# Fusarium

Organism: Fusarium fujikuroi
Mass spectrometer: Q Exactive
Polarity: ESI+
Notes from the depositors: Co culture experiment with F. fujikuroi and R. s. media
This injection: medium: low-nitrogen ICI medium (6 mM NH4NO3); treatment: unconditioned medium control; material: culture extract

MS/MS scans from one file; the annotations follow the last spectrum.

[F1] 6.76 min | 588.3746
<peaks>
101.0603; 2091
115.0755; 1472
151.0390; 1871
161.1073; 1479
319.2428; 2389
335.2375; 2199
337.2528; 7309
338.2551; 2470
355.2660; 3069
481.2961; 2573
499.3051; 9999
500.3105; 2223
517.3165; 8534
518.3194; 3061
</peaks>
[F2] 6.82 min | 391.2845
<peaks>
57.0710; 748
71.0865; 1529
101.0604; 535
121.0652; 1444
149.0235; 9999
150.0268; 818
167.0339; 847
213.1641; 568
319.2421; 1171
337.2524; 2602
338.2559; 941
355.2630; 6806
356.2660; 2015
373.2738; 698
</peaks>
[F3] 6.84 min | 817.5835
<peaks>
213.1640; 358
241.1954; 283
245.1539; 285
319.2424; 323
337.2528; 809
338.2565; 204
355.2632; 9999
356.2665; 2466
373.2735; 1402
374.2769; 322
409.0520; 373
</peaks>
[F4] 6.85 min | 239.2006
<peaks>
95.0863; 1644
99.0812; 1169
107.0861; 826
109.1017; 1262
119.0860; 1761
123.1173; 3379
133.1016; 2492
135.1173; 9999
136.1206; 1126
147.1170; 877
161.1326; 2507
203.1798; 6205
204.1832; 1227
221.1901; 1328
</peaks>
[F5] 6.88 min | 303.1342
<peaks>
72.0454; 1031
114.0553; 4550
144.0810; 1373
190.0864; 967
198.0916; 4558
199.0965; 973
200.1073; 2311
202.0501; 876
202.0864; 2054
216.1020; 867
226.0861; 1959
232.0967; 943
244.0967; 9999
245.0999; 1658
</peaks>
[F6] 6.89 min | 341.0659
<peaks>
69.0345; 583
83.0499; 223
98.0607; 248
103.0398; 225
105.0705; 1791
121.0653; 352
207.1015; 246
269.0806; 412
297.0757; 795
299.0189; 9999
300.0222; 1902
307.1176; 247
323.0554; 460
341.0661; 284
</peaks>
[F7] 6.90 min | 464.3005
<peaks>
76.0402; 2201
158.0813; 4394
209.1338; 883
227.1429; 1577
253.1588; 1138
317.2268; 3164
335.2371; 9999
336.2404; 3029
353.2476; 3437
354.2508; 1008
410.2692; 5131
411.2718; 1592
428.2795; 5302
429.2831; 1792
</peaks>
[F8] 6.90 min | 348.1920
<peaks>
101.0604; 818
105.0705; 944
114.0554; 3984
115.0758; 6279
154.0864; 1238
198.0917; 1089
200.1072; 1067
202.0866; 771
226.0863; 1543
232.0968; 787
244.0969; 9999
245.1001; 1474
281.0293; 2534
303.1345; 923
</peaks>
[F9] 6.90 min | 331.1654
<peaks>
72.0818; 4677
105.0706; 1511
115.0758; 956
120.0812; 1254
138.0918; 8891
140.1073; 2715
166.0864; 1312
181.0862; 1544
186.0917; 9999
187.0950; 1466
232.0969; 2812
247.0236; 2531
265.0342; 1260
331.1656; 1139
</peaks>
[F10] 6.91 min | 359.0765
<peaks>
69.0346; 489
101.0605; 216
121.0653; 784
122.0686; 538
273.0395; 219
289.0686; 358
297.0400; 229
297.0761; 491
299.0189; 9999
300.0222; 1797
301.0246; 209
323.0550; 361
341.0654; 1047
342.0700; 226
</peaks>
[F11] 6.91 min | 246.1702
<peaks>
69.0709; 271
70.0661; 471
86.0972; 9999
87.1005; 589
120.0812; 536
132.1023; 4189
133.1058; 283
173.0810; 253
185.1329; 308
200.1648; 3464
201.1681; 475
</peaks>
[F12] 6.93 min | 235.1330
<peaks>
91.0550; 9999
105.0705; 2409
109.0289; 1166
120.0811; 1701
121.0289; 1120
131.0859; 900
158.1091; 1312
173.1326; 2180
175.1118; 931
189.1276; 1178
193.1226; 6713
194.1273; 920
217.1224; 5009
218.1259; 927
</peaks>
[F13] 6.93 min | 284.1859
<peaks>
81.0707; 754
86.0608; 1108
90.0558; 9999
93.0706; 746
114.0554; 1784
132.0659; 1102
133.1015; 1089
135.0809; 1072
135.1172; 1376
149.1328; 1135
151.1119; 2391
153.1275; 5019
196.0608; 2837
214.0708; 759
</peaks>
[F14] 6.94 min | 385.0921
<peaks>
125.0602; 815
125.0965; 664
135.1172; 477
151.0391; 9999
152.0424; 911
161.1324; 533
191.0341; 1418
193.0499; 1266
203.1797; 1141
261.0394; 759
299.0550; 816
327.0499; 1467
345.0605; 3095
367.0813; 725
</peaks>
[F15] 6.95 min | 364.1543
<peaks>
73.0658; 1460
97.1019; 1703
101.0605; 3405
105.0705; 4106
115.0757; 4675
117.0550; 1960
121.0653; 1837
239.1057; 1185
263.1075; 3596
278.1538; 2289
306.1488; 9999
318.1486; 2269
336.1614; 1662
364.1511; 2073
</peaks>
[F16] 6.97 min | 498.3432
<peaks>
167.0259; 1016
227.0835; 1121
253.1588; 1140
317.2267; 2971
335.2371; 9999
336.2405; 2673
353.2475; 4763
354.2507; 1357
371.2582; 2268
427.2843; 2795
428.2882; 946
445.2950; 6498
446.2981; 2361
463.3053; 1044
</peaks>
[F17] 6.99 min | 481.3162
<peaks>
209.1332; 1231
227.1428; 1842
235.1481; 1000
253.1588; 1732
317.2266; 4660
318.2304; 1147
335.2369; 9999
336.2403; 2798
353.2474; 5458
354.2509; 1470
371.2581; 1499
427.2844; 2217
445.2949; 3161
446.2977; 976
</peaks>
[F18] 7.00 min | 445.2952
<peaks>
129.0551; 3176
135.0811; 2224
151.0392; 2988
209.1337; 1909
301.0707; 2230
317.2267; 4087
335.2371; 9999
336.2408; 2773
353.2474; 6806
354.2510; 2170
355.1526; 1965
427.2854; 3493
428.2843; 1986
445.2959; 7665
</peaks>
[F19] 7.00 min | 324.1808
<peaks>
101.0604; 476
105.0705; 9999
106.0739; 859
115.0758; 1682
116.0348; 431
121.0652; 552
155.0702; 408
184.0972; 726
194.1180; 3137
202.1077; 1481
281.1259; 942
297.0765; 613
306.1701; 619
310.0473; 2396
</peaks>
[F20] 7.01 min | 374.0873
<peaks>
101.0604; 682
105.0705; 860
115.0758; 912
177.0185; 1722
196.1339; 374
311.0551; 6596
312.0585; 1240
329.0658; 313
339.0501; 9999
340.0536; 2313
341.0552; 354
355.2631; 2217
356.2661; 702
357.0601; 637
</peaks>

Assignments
F1 (588.3746): Composition C30H54NO10+; not identified further. Class: Steroids and steroid derivatives.
Fragment ions: 101.0603: C5H9O2+; 115.0755: C6H11O2+; 151.0390: C8H7O3+; 319.2428: C24H31+; 499.3051: C30H43O6+ (loss of H11NO4); 517.3165: C30H45O7+ (loss of H9NO3)
F2 (391.2845): Composition C24H39O4+; not identified further. Class: Steroids and steroid derivatives.
Fragment ions: 57.0710: C4H9+; 71.0865: C5H11+; 101.0604: C5H9O2+; 121.0652: C8H9O+; 149.0235: C8H5O3+; 167.0339: C8H7O4+; 213.1641: C16H21+ (loss of C8H18O4); 319.2421: C24H31+ (loss of H8O4); 337.2524: C24H33O+ (loss of 3 H2O); 355.2630: C24H35O2+ (loss of 2 H2O); 373.2738: C24H37O3+ (loss of H2O)
F3 (817.5835): Composition C48H81O10+; not identified further. Class: Steroids and steroid derivatives.
Fragment ions: 337.2528: C24H33O+; 355.2632: C24H35O2+; 373.2735: C24H37O3+
Ranked candidates for C24H40O5 [2M+H]+: cholic acid, CC(CCC(=O)O)C1CCC2C3C(O)CC4CC(O)CCC4(C)C3CC(O)C12C 0.30; not listed 0.70
F4 (239.2006): C15H27O2+; most likely C15H26O2 as [M+H]+. No structure assigned.
Fragment ions: 95.0863: C7H11+ (loss of C8H16O2); 99.0812: C6H11O+ (loss of C9H16O); 107.0861: C8H11+ (loss of C7H16O2); 109.1017: C8H13+ (loss of C7H14O2); 119.0860: C9H11+ (loss of C6H16O2); 123.1173: C9H15+ (loss of C6H12O2); 135.1173: C10H15+ (loss of C5H12O2); 161.1326: C12H17+ (loss of C3H10O2); 203.1798: C15H23+ (loss of 2 H2O); 221.1901: C15H25O+ (loss of H2O)
Ranked candidates for C15H26O2 [M+H]+: Bisabolol oxide A, CC1=CCC(C2(C)CCC(O)C(C)(C)O2)CC1 0.22; Bisabolol oxide B, CC1=CCC(C2(C)CCC(C(C)(C)O)O2)CC1 0.07; Armillariol A, CC1=CCC(C(C)=CCC(O)C(C)(C)O)CC1 0.05; not listed 0.66
F5 (303.1342): Best ion formula, uncertain: C16H19N2O4+.
Fragment ions: 72.0454: C3H6NO+; 114.0553: C5H8NO2+ (loss of C11H11NO2); 144.0810: C10H10N+ (loss of C6H9NO4); 190.0864: C11H12NO2+ (loss of C5H7NO2); 198.0916: C13H12NO+ (loss of C3H7NO3); 200.1073: C13H14NO+ (loss of C3H5NO3); 202.0501: C11H8NO3+ (loss of C5H11NO); 202.0864: C12H12NO2+ (loss of C4H7NO2); 216.1020: C13H14NO2+ (loss of C3H5NO2); 226.0861: C14H12NO2+ (loss of C2H7NO2); 232.0967: C13H14NO3+ (loss of C3H5NO); 244.0967: C14H14NO3+ (loss of C2H5NO)
F6 (341.0659): Best ion formula, uncertain: C18H13O7+.
Fragment ions: 69.0345: C4H5O+; 269.0806: C16H13O4+ (loss of C2O3); 297.0757: C17H13O5+ (loss of CO2); 323.0554: C18H11O6+ (loss of H2O); 341.0661: C18H13O7+ (precursor)
F7 (464.3005): Composition C26H42NO6+; not identified further. Class: Steroids and steroid derivatives.
Fragment ions: 76.0402: C2H6NO2+; 158.0813: C7H12NO3+; 209.1338: C16H17+; 227.1429: C16H19O+; 253.1588: C18H21O+; 317.2268: C24H29+ (loss of C2H13NO6); 335.2371: C24H31O+ (loss of C2H11NO5); 353.2476: C24H33O2+ (loss of C2H9NO4); 410.2692: C26H36NO3+ (loss of 3 H2O); 428.2795: C26H38NO4+ (loss of 2 H2O)
F8 (348.1920): Composition C18H26N3O4+; not identified further. This ion alone may not settle the call.
Fragment ions: 101.0604: C5H9O2+; 105.0705: C8H9+; 114.0554: C5H8NO2+; 115.0758: C6H11O2+; 154.0864: C8H12NO2+ (loss of C10H14N2O2); 198.0917: C13H12NO+ (loss of C5H14N2O3); 200.1072: C13H14NO+ (loss of C5H12N2O3); 202.0866: C12H12NO2+ (loss of C6H14N2O2); 232.0968: C13H14NO3+ (loss of C5H12N2O); 244.0969: C14H14NO3+ (loss of C4H12N2O); 303.1345: C16H19N2O4+ (loss of C2H7N)
F9 (331.1654): Composition C18H23N2O4+; not identified further. Class: Carboxylic acids and derivatives.
Fragment ions: 72.0818: C4H10N+; 105.0706: C8H9+; 115.0758: C6H11O2+; 120.0812: C8H10N+; 138.0918: C8H12NO+ (loss of C10H11NO3); 140.1073: C8H14NO+ (loss of C10H9NO3); 166.0864: C9H12NO2+ (loss of C9H11NO2); 181.0862: C10H13O3+ (loss of C8H10N2O); 186.0917: C12H12NO+ (loss of C6H11NO3); 232.0969: C13H14NO3+ (loss of C5H9NO); 331.1656: C18H23N2O4+ (precursor)
F10 (359.0765): The ion is best explained as C18H15O8+.
Fragment ions: 69.0346: C4H5O+; 121.0653: C8H9O+; 297.0761: C17H13O5+ (loss of CH2O3); 341.0654: C18H13O7+ (loss of H2O)
F11 (246.1702): Composition C12H24NO4+; not identified further. Class: Carboxylic acids and derivatives.
Fragment ions: 70.0661: C4H8N+ (loss of C8H16O4); 86.0972: C5H12N+ (loss of C7H12O4); 120.0812: C8H10N+ (loss of C4H14O4); 132.1023: C6H14NO2+ (loss of C6H10O2); 200.1648: C11H22NO2+ (loss of CH2O2)
F12 (235.1330): Formula only (level 4): ion C14H19O3+; adduct uncertain.
Fragment ions: 91.0550: C7H7+ (loss of C7H12O3); 105.0705: C8H9+ (loss of C6H10O3); 109.0289: C6H5O2+ (loss of C8H14O); 121.0289: C7H5O2+ (loss of C7H14O); 131.0859: C10H11+ (loss of C4H8O3); 158.1091: C12H14+•; 173.1326: C13H17+ (loss of CH2O3); 175.1118: C12H15O+ (loss of C2H4O2); 189.1276: C13H17O+ (loss of CH2O2); 193.1226: C12H17O2+ (loss of C2H2O); 217.1224: C14H17O2+ (loss of H2O)
F13 (284.1859): Composition C15H26NO4+; not identified further. Class: Carboxylic acids and derivatives.
Fragment ions: 81.0707: C6H9+; 86.0608: C4H8NO+ (loss of C11H18O3); 90.0558: C3H8NO2+ (loss of C12H18O2); 93.0706: C7H9+ (loss of C8H17NO4); 114.0554: C5H8NO2+ (loss of C10H18O2); 132.0659: C5H10NO3+ (loss of C10H16O); 133.1015: C10H13+ (loss of C5H13NO4); 135.0809: C9H11O+ (loss of C6H15NO3); 135.1172: C10H15+ (loss of C5H11NO4); 149.1328: C11H17+ (loss of C4H9NO4); 151.1119: C10H15O+ (loss of C5H11NO3); 153.1275: C10H17O+ (loss of C5H9NO3)
F14 (385.0921): C20H17O8+; most likely C20H16O8 as [M+H]+. No structure assigned. Class: Benzene and substituted derivatives.
Fragment ions: 125.0602: C7H9O2+; 151.0391: C8H7O3+; 191.0341: C10H7O4+ (loss of C10H10O4); 193.0499: C10H9O4+ (loss of C10H8O4); 261.0394: C13H9O6+ (loss of C7H8O2); 299.0550: C16H11O6+ (loss of C4H6O2); 327.0499: C17H11O7+ (loss of C3H6O); 345.0605: C17H13O8+ (loss of C3H4); 367.0813: C20H15O7+ (loss of H2O)
Ranked candidates for C20H16O8 [M+H]+: SEK 15, Cc1cc(O)cc(O)c1C(=O)c1c(O)cc(O)cc1Cc1cc(O)cc(=O)o1 0.18; not listed 0.82
F15 (364.1543): Composition C22H22NO4+; not identified further.
Fragment ions: 73.0658: C4H9O+; 97.1019: C7H13+; 101.0605: C5H9O2+; 105.0705: C8H9+; 115.0757: C6H11O2+; 117.0550: C5H9O3+; 121.0653: C8H9O+; 263.1075: C18H15O2+ (loss of C4H7NO2); 278.1538: C19H20NO+ (loss of C3H2O3); 306.1488: C20H20NO2+ (loss of C2H2O2); 318.1486: C21H20NO2+ (loss of CH2O2); 336.1614: C21H22NO3+ (loss of CO)
F16 (498.3432): C27H48NO7+; most likely C27H44O7 as [M+NH4]+. No structure assigned. Class: Steroids and steroid derivatives.
Fragment ions: 253.1588: C18H21O+; 335.2371: C24H31O+ (loss of C3H17NO6); 353.2475: C24H33O2+ (loss of C3H15NO5); 371.2582: C24H35O3+ (loss of C3H13NO4); 427.2843: C27H39O4+ (loss of H9NO3); 445.2950: C27H41O5+ (loss of 2 H2O + NH3); 463.3053: C27H43O6+ (loss of H2O + NH3)
Ranked candidates for C27H44O7 [M+NH4]+: CC(CCC(=O)OCC(O)CO)C1CCC2C3C(=O)CC4CC(O)CCC4(C)C3CC(O)C12C (in silico) 0.20; not listed 0.80
F17 (481.3162): Level 3: related to the [M+H]+ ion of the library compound, CCC(O)COC(=O)CCC(C)C1CCC2C3C(=O)CC4CC(O)CCC4(C)C3CC(O)C12C, with +O -CH2 (+1.9793 Da). (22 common, 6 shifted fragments) So [M+H]+ of C27H44O7. The formula is firmer than the structure.
Fragment ions: 209.1332: C16H17+; 227.1428: C16H19O+; 235.1481: C18H19+; 253.1588: C18H21O+; 317.2266: C24H29+ (loss of C3H16O7); 335.2369: C24H31O+ (loss of C3H14O6); 353.2474: C24H33O2+ (loss of C3H12O5); 371.2581: C24H35O3+ (loss of C3H10O4); 427.2844: C27H39O4+ (loss of 3 H2O); 445.2949: C27H41O5+ (loss of 2 H2O)
F18 (445.2952): Best ion formula, uncertain: C27H41O5+.
Fragment ions: 129.0551: C6H9O3+; 135.0811: C9H11O+; 151.0392: C8H7O3+; 209.1337: C16H17+; 317.2267: C24H29+ (loss of C3H12O5); 335.2371: C24H31O+ (loss of C3H10O4); 353.2474: C24H33O2+ (loss of C3H8O3); 427.2854: C27H39O4+ (loss of H2O); 445.2959: C27H41O5+ (precursor)
F19 (324.1808): Best ion formula, uncertain: C17H26NO5+.
Fragment ions: 101.0604: C5H9O2+; 105.0705: C8H9+; 115.0758: C6H11O2+; 116.0348: C4H6NO3+; 121.0652: C8H9O+; 155.0702: C8H11O3+ (loss of C9H15NO2); 184.0972: C9H14NO3+ (loss of C8H12O2); 194.1180: C11H16NO2+ (loss of C6H10O3); 202.1077: C9H16NO4+ (loss of C8H10O); 306.1701: C17H24NO4+ (loss of H2O)
F20 (374.0873): C18H16NO8+; most likely C18H12O8 as [M+NH4]+. No structure assigned.
Fragment ions: 101.0604: C5H9O2+; 105.0705: C8H9+; 177.0185: C9H5O4+ (loss of C9H11NO4); 311.0551: C17H11O6+ (loss of CH5NO2); 339.0501: C18H11O7+ (loss of H2O + NH3); 357.0601: C18H13O8+ (loss of NH3)
